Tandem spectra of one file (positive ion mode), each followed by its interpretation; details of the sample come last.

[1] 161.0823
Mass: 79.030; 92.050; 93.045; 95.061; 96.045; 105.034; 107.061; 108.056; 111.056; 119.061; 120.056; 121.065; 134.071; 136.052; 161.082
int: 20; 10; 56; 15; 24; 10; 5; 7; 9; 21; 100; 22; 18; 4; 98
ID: The ion is C8H9N4+. Confidence 0.97. Elutes at 3 s.
Peak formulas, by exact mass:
  79.030 C4H3N2+ (loss of C4H6N2)
  92.050 C6H6N+ (loss of C2H3N3)
  93.045 C5H5N2+ (loss of C3H4N2)
  95.061 C5H7N2+ (loss of C3H2N2)
  107.061 C6H7N2+ (loss of C2H2N2)
  108.056 C5H6N3+ (loss of C3H3N)
  119.061 C7H7N2+ (loss of CH2N2)
  120.056 C6H6N3+ (loss of C2H3N)
  134.071 C7H8N3+ (loss of HCN)
  161.082 precursor

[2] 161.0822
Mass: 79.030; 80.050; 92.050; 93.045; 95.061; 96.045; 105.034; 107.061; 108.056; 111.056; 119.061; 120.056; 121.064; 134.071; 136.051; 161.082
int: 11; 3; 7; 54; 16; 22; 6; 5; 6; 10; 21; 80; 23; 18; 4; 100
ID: The ion is C8H9N4+. Confidence 0.97. Elutes at 8 s.
Peak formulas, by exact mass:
  79.030 C4H3N2+ (loss of C4H6N2)
  80.050 C5H6N+ (loss of C3H3N3)
  92.050 C6H6N+ (loss of C2H3N3)
  93.045 C5H5N2+ (loss of C3H4N2)
  95.061 C5H7N2+ (loss of C3H2N2)
  107.061 C6H7N2+ (loss of C2H2N2)
  108.056 C5H6N3+ (loss of C3H3N)
  119.061 C7H7N2+ (loss of CH2N2)
  120.056 C6H6N3+ (loss of C2H3N)
  121.064 C6H7N3+•
  134.071 C7H8N3+ (loss of HCN)
  161.082 precursor

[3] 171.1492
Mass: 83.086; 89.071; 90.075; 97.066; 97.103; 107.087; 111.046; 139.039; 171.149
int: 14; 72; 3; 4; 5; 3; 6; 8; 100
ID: C9H19N2O+; most likely C9H18N2O as [M+H]+. No structure assigned. Confidence 0.91. Elutes at 9 s.
Peak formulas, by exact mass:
  83.086 C6H11+ (loss of C3H8N2O)
  89.071 C3H9N2O+ (loss of C6H10)
  97.066 C6H9O+ (loss of C3H10N2)
  107.087 C8H11+ (loss of CH8N2O)
  171.149 precursor
Possible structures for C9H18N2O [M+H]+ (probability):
  3-Cyclohexyl-1,1-dimethylurea, CN(C)C(=O)NC1CCCCC1 25%
  1-Cyclohexyl-3-ethylurea, CCNC(=O)NC1CCCCC1 5%
  not listed 70%

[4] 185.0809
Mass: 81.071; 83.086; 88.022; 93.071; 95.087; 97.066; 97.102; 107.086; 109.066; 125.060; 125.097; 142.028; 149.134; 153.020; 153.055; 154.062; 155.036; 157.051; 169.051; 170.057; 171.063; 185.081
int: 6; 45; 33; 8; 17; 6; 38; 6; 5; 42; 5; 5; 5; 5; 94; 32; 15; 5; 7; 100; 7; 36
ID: C9H13O4+; most likely C9H12O4 as [M+H]+. No structure assigned. Confidence 0.98. Elutes at 10 s.
Peak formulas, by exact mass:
  83.086 C6H11+ (loss of C3H2O4)
  97.102 C7H13+ (loss of C2O4)
  107.086 C8H11+ (loss of CH2O4)
  125.060 C7H9O2+ (loss of C2H4O2)
  153.055 C8H9O3+ (loss of CH4O)
  154.062 C8H10O3+•
  170.057 C8H10O4+•
  185.081 precursor

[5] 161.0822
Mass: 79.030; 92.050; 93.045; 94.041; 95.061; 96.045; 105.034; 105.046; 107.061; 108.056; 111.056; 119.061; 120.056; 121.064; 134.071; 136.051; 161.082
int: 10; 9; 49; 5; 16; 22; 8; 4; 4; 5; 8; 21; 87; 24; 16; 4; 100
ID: The ion is C8H9N4+. Confidence 0.97. Elutes at 13 s.
Peak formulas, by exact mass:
  79.030 C4H3N2+ (loss of C4H6N2)
  92.050 C6H6N+ (loss of C2H3N3)
  93.045 C5H5N2+ (loss of C3H4N2)
  94.041 C4H4N3+ (loss of C4H5N)
  95.061 C5H7N2+ (loss of C3H2N2)
  107.061 C6H7N2+ (loss of C2H2N2)
  108.056 C5H6N3+ (loss of C3H3N)
  119.061 C7H7N2+ (loss of CH2N2)
  120.056 C6H6N3+ (loss of C2H3N)
  121.064 C6H7N3+•
  134.071 C7H8N3+ (loss of HCN)
  161.082 precursor

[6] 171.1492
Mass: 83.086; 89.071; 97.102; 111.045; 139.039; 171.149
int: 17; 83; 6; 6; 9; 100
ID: C9H19N2O+; most likely C9H18N2O as [M+H]+. No structure assigned. Confidence 0.91. Elutes at 14 s.
Peak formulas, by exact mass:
  83.086 C6H11+ (loss of C3H8N2O)
  89.071 C3H9N2O+ (loss of C6H10)
  171.149 precursor
Possible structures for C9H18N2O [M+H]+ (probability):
  3-Cyclohexyl-1,1-dimethylurea, CN(C)C(=O)NC1CCCCC1 25%
  1-Cyclohexyl-3-ethylurea, CCNC(=O)NC1CCCCC1 5%
  not listed 70%

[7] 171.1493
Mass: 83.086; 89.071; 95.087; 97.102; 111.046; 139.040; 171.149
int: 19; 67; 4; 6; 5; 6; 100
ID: C9H19N2O+; most likely C9H18N2O as [M+H]+. No structure assigned. Confidence 0.91. Elutes at 19 s.
Peak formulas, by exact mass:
  83.086 C6H11+ (loss of C3H8N2O)
  89.071 C3H9N2O+ (loss of C6H10)
  95.087 C7H11+ (loss of C2H8N2O)
  171.149 precursor
Possible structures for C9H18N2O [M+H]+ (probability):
  3-Cyclohexyl-1,1-dimethylurea, CN(C)C(=O)NC1CCCCC1 25%
  1-Cyclohexyl-3-ethylurea, CCNC(=O)NC1CCCCC1 5%
  not listed 70%

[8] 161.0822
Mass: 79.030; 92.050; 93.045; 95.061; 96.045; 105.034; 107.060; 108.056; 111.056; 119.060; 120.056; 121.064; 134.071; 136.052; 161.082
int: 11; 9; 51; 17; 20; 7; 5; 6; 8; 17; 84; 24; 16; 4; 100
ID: The ion is C8H9N4+. Confidence 0.97. Elutes at 24 s.
Peak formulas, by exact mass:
  79.030 C4H3N2+ (loss of C4H6N2)
  92.050 C6H6N+ (loss of C2H3N3)
  93.045 C5H5N2+ (loss of C3H4N2)
  95.061 C5H7N2+ (loss of C3H2N2)
  107.060 C6H7N2+ (loss of C2H2N2)
  108.056 C5H6N3+ (loss of C3H3N)
  119.060 C7H7N2+ (loss of CH2N2)
  120.056 C6H6N3+ (loss of C2H3N)
  121.064 C6H7N3+•
  134.071 C7H8N3+ (loss of HCN)
  161.082 precursor

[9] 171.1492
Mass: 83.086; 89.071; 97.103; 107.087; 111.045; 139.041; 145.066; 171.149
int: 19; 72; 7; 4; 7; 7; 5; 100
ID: C9H19N2O+; most likely C9H18N2O as [M+H]+. No structure assigned. Confidence 0.91. Elutes at 24 s.
Peak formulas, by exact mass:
  83.086 C6H11+ (loss of C3H8N2O)
  89.071 C3H9N2O+ (loss of C6H10)
  171.149 precursor
Possible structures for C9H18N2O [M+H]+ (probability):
  3-Cyclohexyl-1,1-dimethylurea, CN(C)C(=O)NC1CCCCC1 25%
  1-Cyclohexyl-3-ethylurea, CCNC(=O)NC1CCCCC1 5%
  not listed 70%

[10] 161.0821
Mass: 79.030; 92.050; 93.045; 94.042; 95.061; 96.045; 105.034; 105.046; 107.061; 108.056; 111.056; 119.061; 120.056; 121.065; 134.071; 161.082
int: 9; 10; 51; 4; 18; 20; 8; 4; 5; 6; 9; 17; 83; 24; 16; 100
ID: The ion is C8H9N4+. Confidence 0.97. Elutes at 29 s.
Peak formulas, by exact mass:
  79.030 C4H3N2+ (loss of C4H6N2)
  92.050 C6H6N+ (loss of C2H3N3)
  93.045 C5H5N2+ (loss of C3H4N2)
  95.061 C5H7N2+ (loss of C3H2N2)
  107.061 C6H7N2+ (loss of C2H2N2)
  108.056 C5H6N3+ (loss of C3H3N)
  119.061 C7H7N2+ (loss of CH2N2)
  120.056 C6H6N3+ (loss of C2H3N)
  134.071 C7H8N3+ (loss of HCN)
  161.082 precursor

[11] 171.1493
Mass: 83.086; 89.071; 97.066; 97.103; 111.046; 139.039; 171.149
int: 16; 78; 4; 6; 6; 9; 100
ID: C9H19N2O+; most likely C9H18N2O as [M+H]+. No structure assigned. Confidence 0.91. Elutes at 30 s.
Peak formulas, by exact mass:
  83.086 C6H11+ (loss of C3H8N2O)
  89.071 C3H9N2O+ (loss of C6H10)
  171.149 precursor
Possible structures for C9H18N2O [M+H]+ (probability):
  3-Cyclohexyl-1,1-dimethylurea, CN(C)C(=O)NC1CCCCC1 25%
  1-Cyclohexyl-3-ethylurea, CCNC(=O)NC1CCCCC1 5%
  not listed 70%

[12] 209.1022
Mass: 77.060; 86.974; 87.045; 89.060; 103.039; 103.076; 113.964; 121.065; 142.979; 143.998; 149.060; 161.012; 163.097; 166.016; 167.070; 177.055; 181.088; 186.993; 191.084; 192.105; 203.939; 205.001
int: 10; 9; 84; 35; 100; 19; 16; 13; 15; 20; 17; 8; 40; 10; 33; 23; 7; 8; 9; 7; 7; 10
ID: The ion is C8H17O6+. Confidence 0.92. Elutes at 31 s.
Peak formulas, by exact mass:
  77.060 C3H9O2+ (loss of C5H8O4)
  87.045 C4H7O2+ (loss of C4H10O4)
  89.060 C4H9O2+ (loss of C4H8O4)
  103.039 C4H7O3+ (loss of C4H10O3)
  103.076 C5H11O2+ (loss of C3H6O4)
  163.097 C7H15O4+ (loss of CH2O2)

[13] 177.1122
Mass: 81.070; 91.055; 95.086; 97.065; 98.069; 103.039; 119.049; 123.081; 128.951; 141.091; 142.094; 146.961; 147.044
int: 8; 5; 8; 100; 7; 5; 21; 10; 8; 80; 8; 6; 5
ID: C8H17O4+; most likely C8H16O4 as [M+H]+. No structure assigned. Confidence 0.97. Elutes at 41 s.
Peak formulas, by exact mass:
  81.070 C6H9+ (loss of C2H8O4)
  91.055 C7H7+ (loss of CH10O4)
  95.086 C7H11+ (loss of CH6O4)
  97.065 C6H9O+ (loss of C2H8O3)
  103.039 C4H7O3+ (loss of C4H10O)
  123.081 C8H11O+ (loss of 3 H2O)
  141.091 C8H13O2+ (loss of 2 H2O)
Possible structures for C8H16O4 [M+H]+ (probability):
  CC(O)C1(O)CCC(O)OC1C (in silico) 18%
  2,3-Dihydropyrenophorolic acid, CC(O)CCC(O)CCC(=O)O 4%
  not listed 78%

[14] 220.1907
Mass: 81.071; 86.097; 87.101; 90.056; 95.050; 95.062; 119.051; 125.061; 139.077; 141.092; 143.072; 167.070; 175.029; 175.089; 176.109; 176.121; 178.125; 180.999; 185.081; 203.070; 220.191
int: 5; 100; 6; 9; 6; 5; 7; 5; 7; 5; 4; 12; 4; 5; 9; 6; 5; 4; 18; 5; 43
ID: The ion is C11H26NO3+. Another ion of the same compound would help confirm this. Confidence 0.90. Elutes at 42 s.
Peak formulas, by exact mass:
  86.097 C5H12N+ (loss of C6H14O3)
  90.056 C3H8NO2+ (loss of C8H18O)
  220.191 precursor

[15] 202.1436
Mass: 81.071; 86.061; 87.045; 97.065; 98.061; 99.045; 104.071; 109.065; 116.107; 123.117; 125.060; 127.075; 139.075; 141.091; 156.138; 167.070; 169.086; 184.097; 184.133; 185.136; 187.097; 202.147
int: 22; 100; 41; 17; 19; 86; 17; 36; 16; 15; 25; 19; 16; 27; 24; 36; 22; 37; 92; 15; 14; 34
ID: C10H20NO3+; most likely C10H19NO3 as [M+H]+. No structure assigned. Confidence 0.96. Elutes at 48 s.
Peak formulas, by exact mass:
  81.071 C6H9+ (loss of C4H11NO3)
  86.061 C4H8NO+ (loss of C6H12O2)
  87.045 C4H7O2+ (loss of C6H13NO)
  97.065 C6H9O+ (loss of C4H11NO2)
  98.061 C5H8NO+ (loss of C5H12O2)
  99.045 C5H7O2+ (loss of C5H13NO)
  104.071 C4H10NO2+ (loss of C6H10O)
  109.065 C7H9O+ (loss of C3H11NO2)
  116.107 C6H14NO+ (loss of C4H6O2)
  123.117 C9H15+ (loss of CH5NO3)
  125.060 C7H9O2+ (loss of C3H11NO)
  127.075 C7H11O2+ (loss of C3H9NO)
  139.075 C8H11O2+ (loss of C2H9NO)
  141.091 C8H13O2+ (loss of C2H7NO)
  156.138 C9H18NO+ (loss of CH2O2)
  184.133 C10H18NO2+ (loss of H2O)

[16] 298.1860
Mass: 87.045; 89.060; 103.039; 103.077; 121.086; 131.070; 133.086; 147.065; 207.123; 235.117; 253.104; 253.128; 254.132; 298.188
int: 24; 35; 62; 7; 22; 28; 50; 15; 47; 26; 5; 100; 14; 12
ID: C12H28NO7+; most likely C12H24O7 as [M+NH4]+. No structure assigned. Likely class: Carboxylic acids and derivatives. Confidence 0.97. Elutes at 48 s.
Peak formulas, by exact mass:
  87.045 C4H7O2+
  89.060 C4H9O2+
  103.039 C4H7O3+ (loss of C8H21NO4)
  121.086 C5H13O3+ (loss of C7H15NO4)
  131.070 C6H11O3+ (loss of C6H17NO4)
  133.086 C6H13O3+ (loss of C6H15NO4)
  147.065 C6H11O4+ (loss of C6H17NO3)
  207.123 C9H19O5+ (loss of C3H9NO2)
  235.117 C10H19O6+ (loss of C2H9NO)
  253.128 C10H21O7+ (loss of C2H7N)
  298.188 precursor
Possible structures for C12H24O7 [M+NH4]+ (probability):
  CCOC(=O)COCCOCCOCCOCCO 48%
  not listed 52%

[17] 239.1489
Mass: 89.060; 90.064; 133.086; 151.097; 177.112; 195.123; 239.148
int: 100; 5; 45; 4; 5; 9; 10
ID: The ion is C10H23O6+. May be an in-source fragment. Confidence 1.00. Elutes at 50 s.
Peak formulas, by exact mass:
  89.060 C4H9O2+ (loss of C6H14O4)
  133.086 C6H13O3+ (loss of C4H10O3)
  151.097 C6H15O4+ (loss of C4H8O2)
  177.112 C8H17O4+ (loss of C2H6O2)
  195.123 C8H19O5+ (loss of C2H4O)
  239.148 precursor

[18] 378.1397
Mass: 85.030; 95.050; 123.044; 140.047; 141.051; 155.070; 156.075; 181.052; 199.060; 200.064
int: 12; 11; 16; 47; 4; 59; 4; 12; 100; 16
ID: Glucosyringic acid, COc1cc(C(=O)O)cc(OC)c1OC1OC(CO)C(O)C(O)C1O or a close isomer (C15H20O10, [M+NH4]+). Likely class: Tannins. Confidence 0.94. Elutes at 54 s.
Peak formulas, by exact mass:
  123.044 C7H7O2+
  140.047 C7H8O3+•
  155.070 C8H11O3+
  181.052 C12H7NO+•
  199.060 C9H11O5+ (loss of C6H13NO5)
Possible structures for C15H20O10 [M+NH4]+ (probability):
  Glucosyringic acid, COc1cc(C(=O)O)cc(OC)c1OC1OC(CO)C(O)C(O)C1O 40%
  Benzoic acid + 1O, 2MeO, O-Hex, COc1cc(C(=O)OC2OC(CO)C(O)C(O)C2O)cc(OC)c1O 12%
  not listed 48%

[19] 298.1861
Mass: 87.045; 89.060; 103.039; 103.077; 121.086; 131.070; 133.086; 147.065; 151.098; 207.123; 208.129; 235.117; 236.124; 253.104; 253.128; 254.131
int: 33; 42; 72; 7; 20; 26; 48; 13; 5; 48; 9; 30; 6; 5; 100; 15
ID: C12H28NO7+; most likely C12H24O7 as [M+NH4]+. No structure assigned. Confidence 0.97. Elutes at 54 s.
Peak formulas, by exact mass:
  87.045 C4H7O2+
  89.060 C4H9O2+
  103.039 C4H7O3+ (loss of C8H21NO4)
  121.086 C5H13O3+ (loss of C7H15NO4)
  131.070 C6H11O3+ (loss of C6H17NO4)
  133.086 C6H13O3+ (loss of C6H15NO4)
  147.065 C6H11O4+ (loss of C6H17NO3)
  151.098 C6H15O4+ (loss of C6H13NO3)
  207.123 C9H19O5+ (loss of C3H9NO2)
  235.117 C10H19O6+ (loss of C2H9NO)
  253.128 C10H21O7+ (loss of C2H7N)
Possible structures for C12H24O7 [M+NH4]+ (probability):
  CCOC(=O)COCCOCCOCCOCCO 48%
  not listed 52%

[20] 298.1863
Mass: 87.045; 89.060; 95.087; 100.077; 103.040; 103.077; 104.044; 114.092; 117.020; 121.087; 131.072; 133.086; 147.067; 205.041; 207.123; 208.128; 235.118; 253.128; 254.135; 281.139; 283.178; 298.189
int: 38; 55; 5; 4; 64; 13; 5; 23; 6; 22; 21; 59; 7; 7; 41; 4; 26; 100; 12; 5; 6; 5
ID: The ion is C12H28NO7+. Likely class: Carboxylic acids and derivatives. Confidence 1.00. Elutes at 60 s.
Peak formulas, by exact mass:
  87.045 C4H7O2+
  89.060 C4H9O2+
  103.040 C4H7O3+ (loss of C8H21NO4)
  133.086 C6H13O3+ (loss of C6H15NO4)
  207.123 C9H19O5+ (loss of C3H9NO2)
  235.118 C10H19O6+ (loss of C2H9NO)
  253.128 C10H21O7+ (loss of C2H7N)
  298.189 precursor

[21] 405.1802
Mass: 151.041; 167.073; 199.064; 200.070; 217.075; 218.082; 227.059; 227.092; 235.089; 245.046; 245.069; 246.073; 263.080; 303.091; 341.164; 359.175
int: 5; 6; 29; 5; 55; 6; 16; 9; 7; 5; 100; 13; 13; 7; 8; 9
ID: Unassigned. Elutes at 60 s.

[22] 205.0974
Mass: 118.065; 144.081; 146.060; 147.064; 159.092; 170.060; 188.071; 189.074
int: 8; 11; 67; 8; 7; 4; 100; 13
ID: Putatively Tryptophan (C11H12N2O2, [M+H]+): NC(Cc1c[nH]c2ccccc12)C(=O)O The spectrum does not separate it from O=C(O)CNCc1c[nH]c2ccccc12. Elutes at 61 s.
Peak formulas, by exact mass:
  118.065 C8H8N+ (loss of C3H5NO2)
  144.081 C10H10N+ (loss of CH3NO2)
  146.060 C9H8NO+ (loss of C2H5NO)
  159.092 C10H11N2+ (loss of CH2O2)
  170.060 C11H8NO+ (loss of H2O + NH3)
  188.071 C11H10NO2+ (loss of NH3)

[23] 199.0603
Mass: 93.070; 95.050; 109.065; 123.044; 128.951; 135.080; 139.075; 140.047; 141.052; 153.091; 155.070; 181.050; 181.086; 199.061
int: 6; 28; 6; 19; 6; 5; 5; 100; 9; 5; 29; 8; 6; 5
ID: C9H10O5, [M+H]+: Syringic acid or an isomer (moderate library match). COc1cc(C(=O)O)cc(OC)c1O. Elutes at 63 s.
Peak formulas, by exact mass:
  95.050 C6H7O+ (loss of C3H4O4)
  123.044 C7H7O2+ (loss of C2H4O3)
  140.047 C7H8O3+•
  155.070 C8H11O3+ (loss of CO2)
  181.050 C9H9O4+ (loss of H2O)
  199.061 precursor

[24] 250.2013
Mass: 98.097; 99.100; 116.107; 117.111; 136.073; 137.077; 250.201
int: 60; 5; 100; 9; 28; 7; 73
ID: C12H28NO4+; most likely C12H27NO4 as [M+H]+. No structure assigned. Confidence 0.91. Elutes at 65 s.
Peak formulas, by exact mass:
  98.097 C6H12N+ (loss of C6H16O4)
  116.107 C6H14NO+ (loss of C6H14O3)
  250.201 precursor

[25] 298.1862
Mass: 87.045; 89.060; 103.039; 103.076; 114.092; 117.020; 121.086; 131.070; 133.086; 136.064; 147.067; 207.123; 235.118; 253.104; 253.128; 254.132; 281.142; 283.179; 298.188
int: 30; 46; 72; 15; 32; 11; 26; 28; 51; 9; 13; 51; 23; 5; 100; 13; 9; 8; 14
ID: The ion is C12H28NO7+. Likely class: Carboxylic acids and derivatives. Confidence 1.00. Elutes at 66 s.
Peak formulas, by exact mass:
  87.045 C4H7O2+
  89.060 C4H9O2+
  103.039 C4H7O3+ (loss of C8H21NO4)
  103.076 C5H11O2+ (loss of C7H17NO5)
  121.086 C5H13O3+ (loss of C7H15NO4)
  131.070 C6H11O3+ (loss of C6H17NO4)
  133.086 C6H13O3+ (loss of C6H15NO4)
  207.123 C9H19O5+ (loss of C3H9NO2)
  235.118 C10H19O6+ (loss of C2H9NO)
  253.128 C10H21O7+ (loss of C2H7N)
  298.188 precursor

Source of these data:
Source given for the study: environmental samples
Mass spectrometer: Q Exactive
Preparation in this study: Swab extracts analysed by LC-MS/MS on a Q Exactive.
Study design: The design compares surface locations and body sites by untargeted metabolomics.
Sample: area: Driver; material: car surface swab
Dataset: MS Human habitat Group 3
Keywords: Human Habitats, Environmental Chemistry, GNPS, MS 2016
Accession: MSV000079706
